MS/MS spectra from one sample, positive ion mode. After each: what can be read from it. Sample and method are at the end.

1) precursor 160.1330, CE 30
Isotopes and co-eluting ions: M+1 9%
INTENSE, above 25% of base peak:
160.133 [C8H18NO2+ (precursor)]
MODERATE, 5-25%:
60.081 [C3H10N+ (loss of C5H8O2)],101.060 [C5H9O2+ (loss of C3H9N)]
FAINT, below 5%:
55.055 [C4H7+ (loss of C4H11NO2)],83.050 [C5H7O+ (loss of C3H11NO)]
What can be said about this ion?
Composition C8H18NO2+; not identified further. RT = 12.6 min

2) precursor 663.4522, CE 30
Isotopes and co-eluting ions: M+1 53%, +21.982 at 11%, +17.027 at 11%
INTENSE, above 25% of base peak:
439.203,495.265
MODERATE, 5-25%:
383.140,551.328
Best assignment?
Not annotated. RT = 11.7 min

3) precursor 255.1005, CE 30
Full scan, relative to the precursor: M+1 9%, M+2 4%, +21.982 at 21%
INTENSE, above 25% of base peak:
84.081 [C5H10N+ (loss of C3H9NO5S)],130.086 [C6H12NO2+ (loss of C2H7NO3S)],192.069 [C7H14NO3S+ (loss of CH5NO2)],255.101 [C8H19N2O5S+ (precursor)]
What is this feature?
Ion C8H19N2O5S+, likely [M+H]+ of C8H18N2O5S; structure open. Class: Carboxylic acids and derivatives. RT = 12.5 min.
Candidates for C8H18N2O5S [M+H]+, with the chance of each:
  NC(CCCCNCCS(=O)(=O)O)C(=O)O (in silico) (23%)
  other (77%)

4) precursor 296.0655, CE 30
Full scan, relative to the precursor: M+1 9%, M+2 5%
INTENSE, above 25% of base peak:
104.107 [C5H14NO+ choline],236.992 [C5H11KO6P+ (*CCOP(=O)([O-])OCC(O)CO)]
MODERATE, 5-25%:
86.097 [C5H12N+],296.066 [C8H20KNO6P+ (precursor)]
What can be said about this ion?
Best structure, with high confidence: Glycero-3-phosphocholine, C[N+](C)(C)CCOP(=O)([O-])OCC(O)CO (C8H20NO6P, [M+K]+). Class: Glycerophospholipids. RT = 12.0 min.
Candidates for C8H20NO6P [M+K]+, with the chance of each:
  Glycero-3-phosphocholine, C[N+](C)(C)CCOP(=O)([O-])OCC(O)CO (95%)
  other (5%)

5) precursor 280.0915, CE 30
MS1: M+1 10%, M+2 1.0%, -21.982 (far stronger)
INTENSE, above 25% of base peak:
104.107 [C5H14NO+ choline],221.018 [C5H11NaO6P+ (*CCOP(=O)([O-])OCC(O)CO)]
MODERATE, 5-25%:
86.097 [C5H12N+ (loss of C3H8NaO6P)],280.092 [C8H20NNaO6P+ (precursor)]
Which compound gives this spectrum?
Best structure, with high confidence: Glycero-3-phosphocholine, C[N+](C)(C)CCOP(=O)([O-])OCC(O)CO (C8H20NO6P, [M+Na]+). Class: Glycerophospholipids. RT = 11.7 min.
Candidates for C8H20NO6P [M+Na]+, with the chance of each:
  Glycero-3-phosphocholine, C[N+](C)(C)CCOP(=O)([O-])OCC(O)CO (98%)
  other (2%)

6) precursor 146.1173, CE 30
INTENSE, above 25% of base peak:
60.081 [C3H10N+ (loss of C4H6O2)],87.044 [C4H7O2+ (loss of C3H9N)],146.117 [C7H16NO2+ (precursor)]
MODERATE, 5-25%:
65.961,79.047,110.893,128.866
Annotation?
Composition C7H16NO2+; not identified further. RT = 12.2 min

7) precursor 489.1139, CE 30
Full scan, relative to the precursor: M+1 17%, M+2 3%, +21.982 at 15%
INTENSE, above 25% of base peak:
184.073 [C5H15NO4P+ phosphocholine head group],264.039 [C5H16NO7P2+]
MODERATE, 5-25%:
226.082 [C9H12N3O4+ (*CC1OC(n2ccc(N)nc2=O)C(O)C1O)],360.060
Annotation?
[M]+, C14H27N4O11P2, C[N+](C)(C)CCOP(=O)(O)OP(=O)(O)OCC1OC(n2ccc(N)nc2=O)C(O)C1O, Citicoline [level 2]. Class: Nucleosides, nucleotides, and analogues / Pyrimidine nucleotides. RT = 11.8 min

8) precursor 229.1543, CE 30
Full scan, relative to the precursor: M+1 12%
INTENSE, above 25% of base peak:
229.154 [C11H21N2O3+ (precursor)]
MODERATE, 5-25%:
70.066 [C4H8N+ (loss of C7H13NO3)],142.086 [C7H12NO2+ (loss of C4H9NO)]
FAINT, below 5%:
58.066 [C3H8N+ (loss of C8H13NO3)],60.081 [C3H10N+ (loss of C8H11NO3)],124.076 [C7H10NO+ (loss of C4H11NO2)],132.065 [C5H10NO3+ (loss of C6H11N)],170.081 [C8H12NO3+ (loss of C3H9N)]
Best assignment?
Composition C11H21N2O3+; not identified further. Class: Carboxylic acids and derivatives. RT = 11.8 min.
Candidates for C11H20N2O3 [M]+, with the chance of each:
  Tmap, CC(C(=O)N1CCCC1C(=O)[O-])[N+](C)(C)C (30%)
  other (70%)

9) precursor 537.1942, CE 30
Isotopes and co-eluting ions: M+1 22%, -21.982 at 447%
INTENSE, above 25% of base peak:
104.107 [C5H14NO+],221.018,280.092 [C8H20NNaO6P+]
MODERATE, 5-25%:
86.097 [C5H12N+]
What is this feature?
Composition C16H40N2NaO12P2+; not identified further. Class: Glycerophospholipids. RT = 11.7 min

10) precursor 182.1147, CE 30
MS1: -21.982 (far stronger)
INTENSE, above 25% of base peak:
123.042 [C5H8NaO2+ (loss of C3H9N)]
MODERATE, 5-25%:
98.976,99.979,116.986,140.002,182.115 [C8H17NNaO2+ (precursor)]
FAINT, below 5%:
117.989,134.996,158.012,164.068
Identity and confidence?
Composition C8H17NNaO2+; not identified further. Another ion of the same compound would help confirm this. RT = 12.6 min

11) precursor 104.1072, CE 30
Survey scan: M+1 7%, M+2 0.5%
INTENSE, above 25% of base peak:
60.081 [C3H10N+ protonated trimethylamine],104.107 [C5H14NO+ (precursor)]
FAINT, below 5%:
58.066 [C3H8N+ dimethyliminium]
What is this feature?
Best structure, with high confidence: Choline, C[N+](C)(C)CCO (C5H14NO, [M]+). Class: Organonitrogen compounds. RT = 11.7 min.
Candidates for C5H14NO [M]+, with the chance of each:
  Choline, C[N+](C)(C)CCO (93%)
  other (7%)

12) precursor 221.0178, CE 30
INTENSE, above 25% of base peak:
221.018 [C5H11NaO6P+ (precursor)]
FAINT, below 5%:
124.938,146.982 [C2H5NaO4P+ (loss of C3H6O2)],176.992 [C3H7NaO5P+ (loss of C2H4O)]
What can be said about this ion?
Composition C5H11NaO6P+; not identified further. Possibly formed in the source. RT = 11.7 min

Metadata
Sample origin: Mus musculus
Acquired on: Thermo Q Exactive HF-X Orbitrap
Sample metadata: extract: acetonitrile/methanol/water 4/4/2; method: HILIC positive mode; genotype: wild type; treatment: fed (control); material: Liver
Title: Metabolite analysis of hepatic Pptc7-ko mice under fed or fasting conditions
